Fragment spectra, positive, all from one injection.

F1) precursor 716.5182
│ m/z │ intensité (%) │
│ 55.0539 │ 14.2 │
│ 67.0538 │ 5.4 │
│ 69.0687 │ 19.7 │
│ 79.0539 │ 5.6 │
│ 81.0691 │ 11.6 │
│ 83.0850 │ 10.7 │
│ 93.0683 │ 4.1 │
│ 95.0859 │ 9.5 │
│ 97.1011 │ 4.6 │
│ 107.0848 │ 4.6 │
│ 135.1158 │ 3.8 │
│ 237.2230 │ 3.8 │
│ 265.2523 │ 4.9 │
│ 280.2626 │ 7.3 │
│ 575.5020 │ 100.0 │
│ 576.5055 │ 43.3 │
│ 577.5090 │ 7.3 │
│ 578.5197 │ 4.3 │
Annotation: Lipid: PE 34:2 (C39H74NO8P, [M+H]+). Retention 19.4 min.
Peaks: m/z 55.0539 C4H7+; m/z 67.0538 C5H7+; m/z 79.0539 C6H7+; m/z 81.0691 C6H9+; m/z 83.0850 C6H11+; m/z 95.0859 C7H11+; m/z 97.1011 C7H13+; m/z 107.0848 C8H11+; m/z 265.2523 C18H33O+; m/z 280.2626 C18H34NO+; m/z 575.5020 C37H67O4+

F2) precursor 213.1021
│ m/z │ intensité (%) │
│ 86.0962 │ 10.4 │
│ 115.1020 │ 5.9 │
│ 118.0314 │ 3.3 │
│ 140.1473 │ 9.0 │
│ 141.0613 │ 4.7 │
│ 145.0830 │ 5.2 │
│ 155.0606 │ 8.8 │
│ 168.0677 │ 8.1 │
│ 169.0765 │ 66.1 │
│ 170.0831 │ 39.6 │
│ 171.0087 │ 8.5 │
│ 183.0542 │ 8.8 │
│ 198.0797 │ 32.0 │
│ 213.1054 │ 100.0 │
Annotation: [M+H]+ of C13H12N2O. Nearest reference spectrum Harmine, COc1ccc2c(c1)[nH]c1c(C)nccc12; the fit is partial, so an isomer is as likely. Belongs to Alkaloids and derivatives / Harmala alkaloids. Retention 19.4 min.
Peaks: m/z 155.0606 C10H7N2+ (loss of C3H6O); m/z 168.0677 C11H8N2+•; m/z 169.0765 C11H9N2+ (loss of C2H4O); m/z 170.0831 C11H10N2+•; m/z 198.0797 C12H10N2O+•

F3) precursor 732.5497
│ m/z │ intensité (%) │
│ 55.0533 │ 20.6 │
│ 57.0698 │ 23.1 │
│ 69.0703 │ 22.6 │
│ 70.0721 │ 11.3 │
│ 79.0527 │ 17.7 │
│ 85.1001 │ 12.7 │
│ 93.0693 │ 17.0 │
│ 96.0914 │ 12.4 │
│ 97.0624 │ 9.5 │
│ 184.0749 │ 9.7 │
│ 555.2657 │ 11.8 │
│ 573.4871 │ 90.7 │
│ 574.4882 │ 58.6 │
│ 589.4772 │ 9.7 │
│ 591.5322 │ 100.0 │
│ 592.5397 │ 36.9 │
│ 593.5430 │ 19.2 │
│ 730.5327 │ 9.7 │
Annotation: Precursor ion composition C40H79NO8P+; no structure assigned. Retention 19.5 min.
Peaks: m/z 55.0533 C4H7+; m/z 57.0698 C4H9+; m/z 69.0703 C5H9+; m/z 93.0693 C7H9+; m/z 184.0749 C12H10NO+; m/z 573.4871 C37H65O4+; m/z 589.4772 C37H66O3P+; m/z 591.5322 C38H71O4+

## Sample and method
Species: Pseudomonas aeruginosa
Instrument: timsTOF Pro
This injection: method: reversed-phase C18 LC-MS, ESI positive, timsTOF Pro; extract: methanol; medium: LB medium; strain: isolate ZG316717; time: grown to OD600 about 2; material: bacterial cell pellet
Title: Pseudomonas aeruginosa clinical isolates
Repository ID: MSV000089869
